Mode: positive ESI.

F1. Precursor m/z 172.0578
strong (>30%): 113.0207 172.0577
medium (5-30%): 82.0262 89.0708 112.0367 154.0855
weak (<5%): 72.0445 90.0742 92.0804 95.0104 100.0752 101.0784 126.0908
C5H11NNaO4+; most likely C5H11NO4 as [M+Na]+. No structure assigned. Likely class: Organooxygen compounds. Elutes at 1.5 min.
Annotated peaks: 82.0262: C2H5NNaO+ (loss of C3H6O3); 112.0367: C3H7NNaO2+ (loss of C2H4O2); 113.0207: C3H6NaO3+ (loss of C2H5NO); 172.0577: C5H11NNaO4+ (precursor)
Chance of each structure for C5H11NO4 [M+Na]+: 3-amino-5-(hydroxymethyl)oxolane-2,4-diol, NC1C(O)OC(CO)C1O 0.13; beta-lyxofuranosylamine, NC1OC(CO)C(O)C1O 0.09; 4-amino-4-deoxy-arabinopyranose, NC1COC(O)C(O)C1O 0.05; 2-amino-3,4,5-trihydroxypentanal, NC(C=O)C(O)C(O)CO 0.04; 3-aminooxane-2,4,5-triol, NC1C(O)OCC(O)C1O 0.03; none of these 0.66

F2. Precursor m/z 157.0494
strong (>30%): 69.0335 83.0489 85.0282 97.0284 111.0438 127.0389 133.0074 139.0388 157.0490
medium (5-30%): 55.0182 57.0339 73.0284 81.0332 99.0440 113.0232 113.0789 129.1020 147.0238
Precursor ion composition C7H9O4+; no structure assigned. Elutes at 1.6 min.
Annotated peaks: 55.0182: C3H3O+; 57.0339: C3H5O+; 69.0335: C4H5O+ (loss of C3H4O3); 73.0284: C3H5O2+ (loss of C4H4O2); 81.0332: C5H5O+ (loss of C2H4O3); 83.0489: C5H7O+ (loss of C2H2O3); 85.0282: C4H5O2+ (loss of C3H4O2); 97.0284: C5H5O2+ (loss of C2H4O2); 99.0440: C5H7O2+ (loss of C2H2O2); 111.0438: C6H7O2+ (loss of CH2O2); 113.0232: C5H5O3+ (loss of C2H4O); 127.0389: C6H7O3+ (loss of CH2O); 139.0388: C7H7O3+ (loss of H2O); 157.0490: C7H9O4+ (precursor)

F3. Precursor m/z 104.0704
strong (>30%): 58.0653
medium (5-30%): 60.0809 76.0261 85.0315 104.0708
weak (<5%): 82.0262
C4H10NO2+; most likely C4H9NO2 as [M+H]+. No structure assigned. Likely class: Carboxylic acids and derivatives. Elutes at 1.8 min.
Annotated peaks: 58.0653: C3H8N+ (loss of CH2O2); 60.0809: C3H10N+ (loss of CO2); 104.0708: C4H10NO2+ (precursor)
Chance of each structure for C4H9NO2 [M+H]+: Dimethylglycine, CN(C)CC(=O)O 0.30; N-Ethylglycine, CCNCC(=O)O 0.09; 3-amino-1-hydroxybutan-2-one, CC(N)C(=O)CO 0.05; Methyl L-alaninate, COC(=O)C(C)N 0.03; none of these 0.53

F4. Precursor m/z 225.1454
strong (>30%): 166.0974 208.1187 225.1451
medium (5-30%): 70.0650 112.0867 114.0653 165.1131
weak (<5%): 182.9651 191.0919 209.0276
C9H17N6O+; most likely C9H16N6O as [M+H]+. No structure assigned. Elutes at 2.2 min.
Annotated peaks: 70.0650: C4H8N+; 112.0867: C5H10N3+; 114.0653: C4H8N3O+; 165.1131: C8H13N4+ (loss of CH4N2O); 166.0974: C8H12N3O+ (loss of CH5N3); 208.1187: C9H14N5O+ (loss of NH3); 225.1451: C9H17N6O+ (precursor)
Chance of each structure for C9H16N6O [M+H]+: 12,12-Dideoxydecarbamoylsaxitoxin, N=C1NC2C(CO)NC(=N)N3CCCC23N1 0.10; CC1NC(=N)N2CCC(O)C23NC(=N)NC13 0.07; CN1C(=N)NC(=O)C1=CCCCNC(=N)N (in silico) 0.05; none of these 0.78

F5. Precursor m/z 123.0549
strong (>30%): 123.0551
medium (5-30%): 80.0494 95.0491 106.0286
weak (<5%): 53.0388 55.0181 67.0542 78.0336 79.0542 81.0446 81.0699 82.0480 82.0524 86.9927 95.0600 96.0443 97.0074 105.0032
C6H7N2O+; most likely C6H6N2O as [M+H]+. No structure assigned. Elutes at 2.0 min.
Annotated peaks: 53.0388: C4H5+ (loss of C2H2N2O); 55.0181: C3H3O+ (loss of C3H4N2); 67.0542: C5H7+ (loss of CN2O); 78.0336: C5H4N+ (loss of CH3NO); 80.0494: C5H6N+ (loss of HNCO); 81.0446: C4H5N2+ (loss of C2H2O); 95.0600: C5H7N2+ (loss of CO); 96.0443: C5H6NO+ (loss of HCN); 106.0286: C6H4NO+ (loss of NH3); 123.0551: C6H7N2O+ (precursor)
Chance of each structure for C6H6N2O [M+H]+: Nicotinamide, NC(=O)c1cccnc1 0.41; 2-amino-4-iminocyclohexa-2,5-dien-1-one, N=C1C=CC(=O)C(N)=C1 0.09; 3-amino-4-iminocyclohexa-2,5-dien-1-one, N=C1C=CC(=O)C=C1N 0.07; Isonicotinamide, NC(=O)c1ccncc1 0.06; none of these 0.37

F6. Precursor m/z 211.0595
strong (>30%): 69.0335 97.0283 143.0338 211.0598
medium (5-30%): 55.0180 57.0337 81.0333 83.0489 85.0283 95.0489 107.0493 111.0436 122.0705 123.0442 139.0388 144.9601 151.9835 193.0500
Ion formula C10H11O5+; adduct and structure open. Elutes at 1.7 min.
Annotated peaks: 55.0180: C3H3O+; 57.0337: C3H5O+; 69.0335: C4H5O+; 81.0333: C5H5O+; 83.0489: C5H7O+; 85.0283: C4H5O2+; 95.0489: C6H7O+; 97.0283: C5H5O2+; 107.0493: C7H7O+; 111.0436: C6H7O2+; 123.0442: C7H7O2+ (loss of C3H4O3); 139.0388: C7H7O3+ (loss of C3H4O2); 143.0338: C6H7O4+ (loss of C4H4O); 193.0500: C10H9O4+ (loss of H2O); 211.0598: C10H11O5+ (precursor)

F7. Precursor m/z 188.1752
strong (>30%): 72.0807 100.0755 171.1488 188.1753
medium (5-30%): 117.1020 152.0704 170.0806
C9H21N3O, seen as [M+H]+. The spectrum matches N1-Acetylspermidine, C(CCN)CNCCCNC(C)=O (MSI level 2). Class: Organic acids and derivatives / Carboximidic acids and derivatives. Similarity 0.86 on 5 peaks. Elutes at 1.5 min.
Annotated peaks: 72.0807: C4H10N+; 100.0755: C5H10NO+ (loss of C4H12N2); 117.1020: C5H13N2O+ (loss of C4H9N); 171.1488: C9H19N2O+ (loss of NH3); 188.1753: C9H22N3O+ (precursor)

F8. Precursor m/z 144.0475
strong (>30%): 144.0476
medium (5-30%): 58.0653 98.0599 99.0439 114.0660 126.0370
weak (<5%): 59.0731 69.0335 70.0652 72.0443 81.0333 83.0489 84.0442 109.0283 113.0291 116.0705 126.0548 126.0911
C6H10NOS+; most likely C6H9NOS as [M+H]+. No structure assigned. Elutes at 1.7 min.
Annotated peaks: 58.0653: C3H8N+ (loss of C3H2OS); 69.0335: C4H5O+ (loss of C2H5NS); 70.0652: C4H8N+ (loss of C2H2OS); 72.0443: C3H6NO+ (loss of C3H4S); 81.0333: C5H5O+ (loss of CH5NS); 83.0489: C5H7O+ (loss of CH3NS); 84.0442: C4H6NO+ (loss of C2H4S); 98.0599: C5H8NO+ (loss of CH2S); 126.0370: C6H8NS+ (loss of H2O); 144.0476: C6H10NOS+ (precursor)

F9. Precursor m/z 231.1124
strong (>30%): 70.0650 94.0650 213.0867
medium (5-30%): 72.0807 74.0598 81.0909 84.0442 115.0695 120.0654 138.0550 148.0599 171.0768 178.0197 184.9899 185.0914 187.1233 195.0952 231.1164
C13H15N2O2+; most likely C13H14N2O2 as [M+H]+. No structure assigned. Elutes at 2.0 min.
Annotated peaks: 70.0650: C4H8N+; 72.0807: C4H10N+; 74.0598: C3H8NO+; 84.0442: C4H6NO+; 94.0650: C6H8N+; 138.0550: C7H8NO2+ (loss of C6H7N); 187.1233: C12H15N2+ (loss of CO2)

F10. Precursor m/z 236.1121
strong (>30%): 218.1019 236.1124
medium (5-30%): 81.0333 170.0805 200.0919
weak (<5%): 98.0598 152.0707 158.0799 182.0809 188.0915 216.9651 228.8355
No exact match. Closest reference: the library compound, O=CC(NCC(O)CO)C(O)C(O)C(O)CO ([M+H]+ 254.1234), shifted by -18.0106 (-H2O). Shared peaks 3, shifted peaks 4. Ion formula C9H18NO6+. Probably water lost: an anhydro form, or an in-source dehydration ion of the same compound; the site is not known. The link is tentative. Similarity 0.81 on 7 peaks. Elutes at 1.5 min.
Annotated peaks: 81.0333: C5H5O+; 98.0598: C5H8NO+; 152.0707: C8H10NO2+ (loss of CH8O4); 170.0805: C8H12NO3+ (loss of CH6O3); 182.0809: C9H12NO3+ (loss of 3 H2O); 188.0915: C8H14NO4+ (loss of CH4O2); 200.0919: C9H14NO4+ (loss of 2 H2O); 218.1019: C9H16NO5+ (loss of H2O); 236.1124: C9H18NO6+ (precursor)

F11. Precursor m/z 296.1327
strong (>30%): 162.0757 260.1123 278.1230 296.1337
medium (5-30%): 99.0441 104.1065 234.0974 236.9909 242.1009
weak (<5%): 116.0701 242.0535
Ion formula C11H22NO8+; adduct and structure open. Elutes at 1.6 min.
Annotated peaks: 99.0441: C5H7O2+; 104.1065: C5H14NO+; 116.0701: C5H10NO2+; 162.0757: C6H12NO4+; 234.0974: C9H16NO6+ (loss of C2H6O2); 260.1123: C11H18NO6+ (loss of 2 H2O); 278.1230: C11H20NO7+ (loss of H2O); 296.1337: C11H22NO8+ (precursor)

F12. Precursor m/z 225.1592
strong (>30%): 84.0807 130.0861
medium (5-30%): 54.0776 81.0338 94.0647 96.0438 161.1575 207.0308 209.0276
Ion formula C12H21N2O2+; adduct and structure open. Elutes at 1.9 min.
Annotated peaks: 81.0338: C5H5O+; 84.0807: C5H10N+; 94.0647: C6H8N+; 96.0438: C5H6NO+; 130.0861: C6H12NO2+ (loss of C6H9N)

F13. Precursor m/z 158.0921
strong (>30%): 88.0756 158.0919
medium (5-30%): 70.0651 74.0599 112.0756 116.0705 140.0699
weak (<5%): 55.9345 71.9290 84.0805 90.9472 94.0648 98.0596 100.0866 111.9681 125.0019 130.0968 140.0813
C6H12N3O2+; most likely C6H11N3O2 as [M+H]+. No structure assigned. Elutes at 2.0 min.
Annotated peaks: 70.0651: C4H8N+ (loss of C2H4N2O2); 74.0599: C3H8NO+ (loss of C3H4N2O); 84.0805: C5H10N+ (loss of CH2N2O2); 88.0756: C4H10NO+ (loss of C2H2N2O); 98.0596: C5H8NO+ (loss of CH4N2O); 100.0866: C4H10N3+ (loss of C2H2O2); 116.0705: C5H10NO2+ (loss of CH2N2); 130.0968: C5H12N3O+ (loss of CO); 140.0813: C6H10N3O+ (loss of H2O); 158.0919: C6H12N3O2+ (precursor)

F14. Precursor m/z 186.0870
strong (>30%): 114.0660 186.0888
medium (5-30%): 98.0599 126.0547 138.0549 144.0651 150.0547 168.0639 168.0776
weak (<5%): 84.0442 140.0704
Ion formula C7H12N3O3+; adduct and structure open. Elutes at 2.1 min.
Annotated peaks: 84.0442: C4H6NO+; 98.0599: C5H8NO+ (loss of C2H4N2O2); 114.0660: C4H8N3O+ (loss of C3H4O2); 126.0547: C6H8NO2+ (loss of CH4N2O); 144.0651: C6H10NO3+ (loss of CH2N2); 186.0888: C7H12N3O3+ (precursor)

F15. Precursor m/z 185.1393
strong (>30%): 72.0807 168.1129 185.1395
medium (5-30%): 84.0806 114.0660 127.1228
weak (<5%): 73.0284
C8H17N4O+; most likely C8H16N4O as [M+H]+. No structure assigned. Elutes at 1.7 min.
Annotated peaks: 72.0807: C4H10N+; 84.0806: C5H10N+; 114.0660: C4H8N3O+ (loss of C4H9N); 127.1228: C7H15N2+ (loss of CH2N2O); 168.1129: C8H14N3O+ (loss of NH3); 185.1395: C8H17N4O+ (precursor)

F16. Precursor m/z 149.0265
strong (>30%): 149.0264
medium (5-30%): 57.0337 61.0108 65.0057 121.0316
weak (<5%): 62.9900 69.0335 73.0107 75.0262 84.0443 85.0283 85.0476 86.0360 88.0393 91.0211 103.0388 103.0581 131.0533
Ion formula C5H9O3S+; adduct and structure open. Elutes at 1.6 min.
Annotated peaks: 57.0337: C3H5O+ (loss of C2H4O2S); 61.0108: C2H5S+ (loss of C3H4O3); 62.9900: CH3OS+ (loss of C4H6O2); 65.0057: CH5OS+ (loss of C4H4O2); 69.0335: C4H5O+ (loss of CH4O2S); 73.0107: C3H5S+ (loss of C2H4O3); 75.0262: C3H7S+ (loss of C2H2O3); 85.0283: C4H5O2+ (loss of CH4OS); 91.0211: C3H7OS+ (loss of C2H2O2); 103.0388: C4H7O3+ (loss of CH2S); 121.0316: C4H9O2S+ (loss of CO); 149.0264: C5H9O3S+ (precursor)

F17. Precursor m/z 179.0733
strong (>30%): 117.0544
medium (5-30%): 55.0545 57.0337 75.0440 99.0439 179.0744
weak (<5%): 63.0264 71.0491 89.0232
C7H14O3S, [M+H]+, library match (level 2). SMILES C[S+](C)CCC(O)CC(=O)[O-]. Compound class: Organic acids and derivatives > Hydroxy acids and derivatives. Elutes at 1.7 min.
Annotated peaks: 55.0545: C4H7+; 57.0337: C3H5O+; 63.0264: C2H7S+; 71.0491: C4H7O+; 75.0440: C3H7O2+; 89.0232: C3H5O3+ (loss of C4H10S); 99.0439: C5H7O2+ (loss of C2H8OS); 117.0544: C5H9O3+ (loss of C2H6S); 179.0744: C7H15O3S+ (precursor)

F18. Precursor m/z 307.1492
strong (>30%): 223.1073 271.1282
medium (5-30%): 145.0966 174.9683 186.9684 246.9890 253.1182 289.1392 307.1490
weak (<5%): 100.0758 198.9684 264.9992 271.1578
Best ion formula, uncertain: C12H23N2O7+. This ion alone may not settle the call. Elutes at 1.7 min.
Annotated peaks: 145.0966: C6H13N2O2+; 223.1073: C11H15N2O3+ (loss of CH8O4); 253.1182: C12H17N2O4+ (loss of 3 H2O); 271.1282: C12H19N2O5+ (loss of 2 H2O); 289.1392: C12H21N2O6+ (loss of H2O); 307.1490: C12H23N2O7+ (precursor)

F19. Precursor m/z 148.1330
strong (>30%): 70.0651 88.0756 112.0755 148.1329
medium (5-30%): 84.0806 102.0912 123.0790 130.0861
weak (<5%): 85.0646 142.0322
Ion formula C7H18NO2+; adduct and structure open. Elutes at 2.0 min.
Annotated peaks: 70.0651: C4H8N+ (loss of C3H10O2); 84.0806: C5H10N+ (loss of C2H8O2); 85.0646: C5H9O+ (loss of C2H9NO); 88.0756: C4H10NO+ (loss of C3H8O); 102.0912: C5H12NO+ (loss of C2H6O); 148.1329: C7H18NO2+ (precursor)

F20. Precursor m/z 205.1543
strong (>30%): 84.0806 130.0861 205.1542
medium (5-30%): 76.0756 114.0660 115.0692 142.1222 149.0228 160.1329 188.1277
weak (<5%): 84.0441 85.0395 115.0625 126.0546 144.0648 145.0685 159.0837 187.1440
Ion formula C9H21N2O3+; adduct and structure open. Likely class: Carboxylic acids and derivatives. Elutes at 1.6 min.
Annotated peaks: 76.0756: C3H10NO+; 84.0806: C5H10N+; 85.0395: C3H5N2O+; 130.0861: C6H12NO2+ (loss of C3H9NO); 142.1222: C8H16NO+ (loss of CH5NO2); 160.1329: C8H18NO2+ (loss of CH3NO); 188.1277: C9H18NO3+ (loss of NH3); 205.1542: C9H21N2O3+ (precursor)

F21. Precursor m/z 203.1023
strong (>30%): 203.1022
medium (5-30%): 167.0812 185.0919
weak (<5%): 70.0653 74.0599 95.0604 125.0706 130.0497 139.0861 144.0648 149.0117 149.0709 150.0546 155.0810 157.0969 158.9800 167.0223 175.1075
Ion formula C8H15N2O4+; adduct and structure open. Elutes at 1.8 min.
Annotated peaks: 70.0653: C4H8N+; 74.0599: C3H8NO+; 95.0604: C5H7N2+; 125.0706: C6H9N2O+ (loss of C2H6O3); 130.0497: C5H8NO3+ (loss of C3H7NO); 139.0861: C7H11N2O+ (loss of CH2O2 + H2O); 144.0648: C6H10NO3+ (loss of C2H5NO); 149.0709: C8H9N2O+ (loss of 3 H2O); 150.0546: C8H8NO2+ (loss of 2 H2O + NH3); 155.0810: C7H11N2O2+ (loss of CH4O2); 157.0969: C7H13N2O2+ (loss of CH2O2); 167.0812: C8H11N2O2+ (loss of 2 H2O); 175.1075: C7H15N2O3+ (loss of CO); 185.0919: C8H13N2O3+ (loss of H2O); 203.1022: C8H15N2O4+ (precursor)

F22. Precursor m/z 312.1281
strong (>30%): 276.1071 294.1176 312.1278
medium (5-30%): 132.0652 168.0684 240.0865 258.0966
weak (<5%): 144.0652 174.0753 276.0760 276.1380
C11H22NO9+; most likely C11H21NO9 as [M+H]+. No structure assigned. Elutes at 1.5 min.
Annotated peaks: 132.0652: C5H10NO3+; 144.0652: C6H10NO3+; 240.0865: C11H14NO5+ (loss of H8O4); 258.0966: C11H16NO6+ (loss of 3 H2O); 276.1071: C11H18NO7+ (loss of 2 H2O); 294.1176: C11H20NO8+ (loss of H2O); 312.1278: C11H22NO9+ (precursor)

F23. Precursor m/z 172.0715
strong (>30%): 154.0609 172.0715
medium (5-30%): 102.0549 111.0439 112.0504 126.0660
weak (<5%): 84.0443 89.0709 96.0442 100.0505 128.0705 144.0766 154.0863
C6H10N3O3+; most likely C6H9N3O3 as [M+H]+. No structure assigned. Elutes at 1.9 min.
Annotated peaks: 89.0709: C3H9N2O+ (loss of C3HNO2); 96.0442: C5H6NO+ (loss of CH4N2O2); 100.0505: C3H6N3O+ (loss of C3H4O2); 102.0549: C4H8NO2+ (loss of C2H2N2O); 112.0504: C4H6N3O+ (loss of C2H4O2); 126.0660: C5H8N3O+ (loss of CH2O2); 154.0609: C6H8N3O2+ (loss of H2O); 172.0715: C6H10N3O3+ (precursor)

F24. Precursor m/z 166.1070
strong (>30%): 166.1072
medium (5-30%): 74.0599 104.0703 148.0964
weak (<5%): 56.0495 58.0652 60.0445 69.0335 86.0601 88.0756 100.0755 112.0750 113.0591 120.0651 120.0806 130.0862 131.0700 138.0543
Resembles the [M+H-H2O]+ spectrum of meglumine (CNCC(O)C(O)C(O)C(O)CO, m/z 178.1074); the precursor differs by -C. 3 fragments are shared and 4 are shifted. Ion formula C6H16NO4+. Treat the relationship as a lead only. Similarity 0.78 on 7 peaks. Elutes at 1.5 min.
Annotated peaks: 58.0652: C3H8N+; 69.0335: C4H5O+ (loss of C2H11NO3); 74.0599: C3H8NO+ (loss of C3H8O3); 104.0703: C4H10NO2+ (loss of C2H6O2); 112.0750: C6H10NO+ (loss of 3 H2O); 130.0862: C6H12NO2+ (loss of 2 H2O); 148.0964: C6H14NO3+ (loss of H2O); 166.1072: C6H16NO4+ (precursor)

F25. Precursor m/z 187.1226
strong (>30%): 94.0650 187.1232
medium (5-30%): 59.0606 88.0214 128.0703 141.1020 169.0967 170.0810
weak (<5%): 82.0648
Ion formula C12H15N2+; adduct and structure open. Elutes at 2.0 min.
Annotated peaks: 59.0606: C2H7N2+; 94.0650: C6H8N+ (loss of C6H7N); 187.1232: C12H15N2+ (precursor)

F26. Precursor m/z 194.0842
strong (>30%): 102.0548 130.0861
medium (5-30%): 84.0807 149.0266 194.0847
C7H16NO3S+; most likely C7H15NO3S as [M+H]+. No structure assigned. Likely class: Carboxylic acids and derivatives. Elutes at 1.9 min.
Annotated peaks: 84.0807: C5H10N+; 102.0548: C4H8NO2+ (loss of C3H8OS); 130.0861: C6H12NO2+ (loss of CH4OS); 149.0266: C5H9O3S+ (loss of C2H7N); 194.0847: C7H16NO3S+ (precursor)
Chance of each structure for C7H15NO3S [M+H]+: CCNC(CCS(C)=O)C(=O)O (in silico) 0.19; none of these 0.81

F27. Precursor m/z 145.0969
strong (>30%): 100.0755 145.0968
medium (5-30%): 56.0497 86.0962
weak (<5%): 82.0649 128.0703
Ion formula C6H13N2O2+; adduct and structure open. Elutes at 1.5 min.
Annotated peaks: 56.0497: C3H6N+ (loss of C3H7NO2); 82.0649: C5H8N+ (loss of CH5NO2); 86.0962: C5H12N+ (loss of CHNO2); 100.0755: C5H10NO+ (loss of CH3NO); 128.0703: C6H10NO2+ (loss of NH3); 145.0968: C6H13N2O2+ (precursor)

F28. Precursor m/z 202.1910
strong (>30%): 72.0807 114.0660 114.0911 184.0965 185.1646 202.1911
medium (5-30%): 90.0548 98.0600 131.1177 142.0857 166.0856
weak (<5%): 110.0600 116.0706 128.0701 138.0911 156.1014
C10H24N3O+; most likely C10H23N3O as [M+H]+. No structure assigned. Elutes at 1.9 min.
Annotated peaks: 72.0807: C4H10N+; 98.0600: C5H8NO+; 110.0600: C6H8NO+ (loss of C4H16N2); 114.0911: C6H12NO+ (loss of C4H12N2); 131.1177: C6H15N2O+ (loss of C4H9N); 185.1646: C10H21N2O+ (loss of NH3); 202.1911: C10H24N3O+ (precursor)
Chance of each structure for C10H23N3O [M+H]+: N-[4-(4-aminobutylamino)butyl]acetamide, CC(=O)NCCCCNCCCCN 0.19; N-[3-(4-aminobutylamino)propyl]propanamide, CCC(=O)NCCCNCCCCN (in silico) 0.09; none of these 0.72

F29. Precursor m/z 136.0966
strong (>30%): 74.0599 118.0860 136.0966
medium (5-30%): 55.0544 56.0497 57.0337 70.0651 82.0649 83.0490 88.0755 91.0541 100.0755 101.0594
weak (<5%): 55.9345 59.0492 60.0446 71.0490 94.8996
C5H14NO3+; most likely C5H13NO3 as [M+H]+. No structure assigned. Likely class: Organooxygen compounds. Elutes at 1.5 min.
Annotated peaks: 55.0544: C4H7+ (loss of CH7NO3); 56.0497: C3H6N+ (loss of C2H8O3); 57.0337: C3H5O+ (loss of C2H9NO2); 59.0492: C3H7O+ (loss of C2H7NO2); 60.0446: C2H6NO+ (loss of C3H8O2); 70.0651: C4H8N+ (loss of CH6O3); 71.0490: C4H7O+ (loss of CH7NO2); 74.0599: C3H8NO+ (loss of C2H6O2); 82.0649: C5H8N+ (loss of 3 H2O); 83.0490: C5H7O+ (loss of 2 H2O + NH3); 88.0755: C4H10NO+ (loss of CH4O2); 100.0755: C5H10NO+ (loss of 2 H2O); 101.0594: C5H9O2+ (loss of H2O + NH3); 118.0860: C5H12NO2+ (loss of H2O); 136.0966: C5H14NO3+ (precursor)
Chance of each structure for C5H13NO3 [M+H]+: 4-aminopentane-1,2,3-triol, CC(N)C(O)C(O)CO 0.06; 1-aminopentane-2,3,4-triol, CC(O)C(O)C(O)CN 0.04; 3-aminopentane-1,2,4-triol, CC(O)C(N)C(O)CO 0.04; 2-aminopentane-1,3,4-triol, CC(O)C(O)C(N)CO 0.04; none of these 0.82

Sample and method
Sample origin: Homo sapiens
Method: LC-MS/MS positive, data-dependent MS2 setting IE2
Extract: lyophilized
Treatment: omnivore diet
Material: stool
Data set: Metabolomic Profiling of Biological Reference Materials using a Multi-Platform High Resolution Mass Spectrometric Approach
